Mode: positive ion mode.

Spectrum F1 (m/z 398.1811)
85.0650|23 (C5H9O+), 89.0598|35 (C4H9O2+), 123.0441|35 (C7H7O2+), 127.0754|57 (C7H11O2+), 155.0705|45 (C8H11O3+), 173.0809|41 (C8H13O4+), 187.0968|92 (C9H15O4+), 229.1229|18 (C15H17O2+), 243.1384|16 (C16H19O2+), 257.1174|23 (C16H17O3+), 271.1329|26 (C17H19O3+), 275.1280|18 (C16H19O4+), 285.1122|18 (C17H17O4+), 289.1436|27 (C17H21O4+), 299.1281|30 (C18H19O4+ loss of CH9NO4), 299.1643|23, 303.1230|25 (C17H19O5+ loss of C2H9NO3), 317.1386|59 (C18H21O5+ loss of CH7NO3), 317.1751|25, 321.1337|16 (C17H21O6+ loss of C2H7NO2), 327.1595|18, 335.1491|48 (C18H23O6+ loss of CH5NO2), 345.1329|46 (C19H21O6+ loss of 2 H2O + NH3), 345.1705|39, 349.1286|19 (C18H21O7+ loss of CH7NO), 363.1437|100 (C19H23O7+ loss of H2O + NH3), 363.1817|39, 381.1546|63 (C19H25O8+ loss of NH3)
Result: Ion C19H28NO8+, likely [M+NH4]+ of C19H24O8; structure open. (p = 0.87). RT = 320 s

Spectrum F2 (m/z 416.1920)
81.0701|16 (C6H9+), 109.0649|14 (C7H9O+), 111.0442|23 (C6H7O2+), 121.0649|11 (C8H9O+), 137.0598|42 (C8H9O2+), 141.0911|23 (C8H13O2+), 149.0599|16 (C9H9O2+), 155.0704|76 (C8H11O3+), 167.0706|23 (C9H11O3+), 195.0654|37 (C10H11O4+), 213.0755|17 (C10H13O5+), 227.0909|29 (C11H15O5+), 245.1019|100 (C11H17O6+), 257.1168|11 (C16H17O3+), 275.1271|11 (C16H19O4+), 289.1429|12 (C17H21O4+), 303.1218|17, 317.1377|16 (C18H21O5+ loss of CH9NO4), 321.1323|15, 323.1132|11 (C16H19O7+ loss of C3H11NO2), 335.1478|23, 349.1271|16, 353.1584|17, 363.1425|31, 363.1804|11, 367.1373|12, 381.1530|44, 399.1653|22 (C19H27O9+ loss of NH3)
Result: Ion C19H30NO9+, likely [M+NH4]+ of C19H26O9; structure open. (p = 0.90). RT = 323 s

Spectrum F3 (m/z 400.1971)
215.1665|25 (C15H21N+•), 217.1226|16 (C14H17O2+), 231.1380|17 (C15H19O2+), 241.1228|20 (C16H17O2+), 245.1170|20, 255.1385|17 (C17H19O2+), 259.1325|28 (C16H19O3+), 273.1479|30 (C17H21O3+), 277.1429|18 (C16H21O4+), 283.1322|17 (C18H19O3+), 287.1272|32 (C17H19O4+), 291.1223|17 (C16H19O5+), 291.1586|16 (C17H23O4+), 301.1430|49 (C18H21O4+ loss of CH9NO4), 305.1379|31 (C17H21O5+ loss of C2H9NO3), 319.1169|22 (C17H19O6+ loss of C2H11NO2), 319.1534|61 (C18H23O5+ loss of CH7NO3), 329.1377|26 (C19H21O5+ loss of H9NO3), 333.1329|20 (C18H21O6+ loss of CH9NO2), 337.1270|27, 337.1640|34 (C18H25O6+ loss of CH5NO2), 347.1480|73, 347.1856|19, 351.1437|19 (C18H23O7+ loss of CH7NO), 365.1213|32, 365.1590|100 (C19H25O7+ loss of H2O + NH3), 383.1313|18, 383.1694|38 (C19H27O8+ loss of NH3)
Result: The ion is C19H30NO8+. (p = 1.00). RT = 323 s

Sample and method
Source given for the study: Ocean Environmental Samples
MS platform: Q Exactive
Method: Q Exactive
Dataset: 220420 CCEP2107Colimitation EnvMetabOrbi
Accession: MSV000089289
